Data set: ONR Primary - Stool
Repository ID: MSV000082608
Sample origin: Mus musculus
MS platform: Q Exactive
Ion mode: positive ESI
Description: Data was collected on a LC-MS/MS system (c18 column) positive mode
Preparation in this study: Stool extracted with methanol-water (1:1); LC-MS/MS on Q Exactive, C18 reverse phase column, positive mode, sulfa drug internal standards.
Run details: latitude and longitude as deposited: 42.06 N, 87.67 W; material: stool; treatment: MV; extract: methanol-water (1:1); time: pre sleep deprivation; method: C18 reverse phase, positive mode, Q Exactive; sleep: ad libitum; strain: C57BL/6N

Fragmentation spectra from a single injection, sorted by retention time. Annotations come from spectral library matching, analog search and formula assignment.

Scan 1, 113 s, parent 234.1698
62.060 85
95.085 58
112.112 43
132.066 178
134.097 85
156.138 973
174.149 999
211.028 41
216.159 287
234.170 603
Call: C11H24NO4+; most likely C11H23NO4 as [M+H]+. No structure assigned.
Peak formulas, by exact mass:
- 234.170 precursor
- 216.159 C11H22NO3+ loss of H2O
- 174.149 C9H20NO2+ loss of C2H4O2
- 156.138 C9H18NO+ loss of C2H6O3
- 134.097 C9H12N+
- 132.066 C5H10NO3+
- 112.112 C7H14N+
- 95.085 C7H11+
- 62.060 C2H8NO+
Possible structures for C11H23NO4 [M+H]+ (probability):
- CCCCCC(O)C(CC(=O)O)NCCO (in silico) 0.10
- something else 0.90

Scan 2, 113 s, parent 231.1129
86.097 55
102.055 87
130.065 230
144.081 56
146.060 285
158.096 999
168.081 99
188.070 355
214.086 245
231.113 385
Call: [M+H]+ of Tetrahydroharman-3-carboxylic acid (C13H14N2O2); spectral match. c1ccc2[nH]c3c(c2c1)CC(C(=O)O)NC3C Regioisomers cannot be ruled out by MS2.
Peak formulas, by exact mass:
- 231.113 precursor
- 214.086 C13H12NO2+ loss of NH3
- 188.070 C11H10NO2+ loss of C2H5N
- 168.081 C12H10N+ loss of CH5NO2
- 158.096 C11H12N+ loss of C2H3NO2
- 146.060 C9H8NO+ loss of C4H7NO
- 144.081 C10H10N+ loss of C3H5NO2
- 130.065 C9H8N+ indolylmethyl (quinolinium)
- 102.055 C4H8NO2+

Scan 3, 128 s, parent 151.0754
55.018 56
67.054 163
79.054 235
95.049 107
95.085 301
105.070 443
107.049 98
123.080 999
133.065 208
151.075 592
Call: The ion is C9H11O2+.
Peak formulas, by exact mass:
- 151.075 precursor
- 133.065 C9H9O+ loss of H2O
- 123.080 C8H11O+ loss of CO
- 107.049 C7H7O+ loss of C2H4O
- 105.070 C8H9+ loss of CH2O2
- 95.085 C7H11+ loss of C2O2
- 95.049 C6H7O+ loss of C3H4O
- 79.054 C6H7+ loss of C3H4O2
- 67.054 C5H7+ loss of C4H4O2
- 55.018 C3H3O+ loss of C6H8O
Possible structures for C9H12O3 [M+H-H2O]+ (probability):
- 4-(cyclopenten-1-yl)-4-oxobutanoic acid, O=C(O)CCC(=O)C1=CCCC1 0.12
- 3-(4-oxocyclohex-2-en-1-yl)propanoic acid, O=C(O)CCC1C=CC(=O)CC1 0.08
- something else 0.80

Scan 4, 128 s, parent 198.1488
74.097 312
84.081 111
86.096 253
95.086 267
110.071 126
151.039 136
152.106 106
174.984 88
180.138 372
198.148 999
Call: The ion is C11H20NO2+.
Peak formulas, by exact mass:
- 198.148 precursor
- 180.138 C11H18NO+ loss of H2O
- 152.106 C9H14NO+ loss of C2H6O
- 95.086 C7H11+
- 86.096 C5H12N+
- 84.081 C5H10N+
- 74.097 C4H12N+

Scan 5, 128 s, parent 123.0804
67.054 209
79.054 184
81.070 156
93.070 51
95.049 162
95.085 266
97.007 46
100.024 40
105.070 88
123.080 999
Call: The ion is C8H11O+.
Peak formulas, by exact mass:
- 123.080 precursor
- 105.070 C8H9+ loss of H2O
- 95.085 C7H11+ loss of CO
- 95.049 C6H7O+ loss of C2H4
- 93.070 C7H9+ loss of CH2O
- 81.070 C6H9+ loss of C2H2O
- 79.054 C6H7+ loss of C2H4O
- 67.054 C5H7+ loss of C3H4O

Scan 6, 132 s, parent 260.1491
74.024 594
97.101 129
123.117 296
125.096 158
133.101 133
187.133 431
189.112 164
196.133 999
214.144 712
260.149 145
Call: C12H22NO5+; most likely C12H21NO5 as [M+H]+. No structure assigned.
Peak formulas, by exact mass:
- 260.149 precursor
- 214.144 C11H20NO3+ loss of CH2O2
- 196.133 C11H18NO2+ loss of CH2O2 + H2O
- 189.112 C9H17O4+ loss of C3H5NO
- 187.133 C10H19O3+ loss of C2H3NO2
- 133.101 C10H13+
- 125.096 C8H13O+
- 123.117 C9H15+
- 97.101 C7H13+
- 74.024 C2H4NO2+
Possible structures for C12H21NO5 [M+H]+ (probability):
- NC(CC(=O)CCCCCCCC(=O)O)C(=O)O (in silico) 0.13
- something else 0.87

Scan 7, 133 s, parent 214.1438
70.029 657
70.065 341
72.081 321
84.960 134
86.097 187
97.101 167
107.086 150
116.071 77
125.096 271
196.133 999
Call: The ion is C11H20NO3+.
Peak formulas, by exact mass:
- 196.133 C11H18NO2+ loss of H2O
- 125.096 C8H13O+ loss of C3H7NO2
- 116.071 C5H10NO2+ loss of C6H10O
- 107.086 C8H11+
- 97.101 C7H13+
- 86.097 C5H12N+
- 72.081 C4H10N+
- 70.065 C4H8N+
- 70.029 C3H4NO+

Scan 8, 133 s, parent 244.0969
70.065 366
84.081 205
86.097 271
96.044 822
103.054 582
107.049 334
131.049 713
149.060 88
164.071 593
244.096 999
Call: The ion is C14H14NO3+.
Peak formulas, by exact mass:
- 244.096 precursor
- 164.071 C9H10NO2+ loss of C5H4O
- 149.060 C9H9O2+ loss of C5H5NO
- 131.049 C9H7O+
- 107.049 C7H7O+
- 103.054 C8H7+
- 96.044 C5H6NO+
- 70.065 C4H8N+
Possible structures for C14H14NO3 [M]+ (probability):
- 2-(3-hydroxypyridin-1-ium-1-yl)-3-phenylpropanoate, O=C(O)C(Cc1ccccc1)[n+]1cccc(O)c1 0.30
- something else 0.70
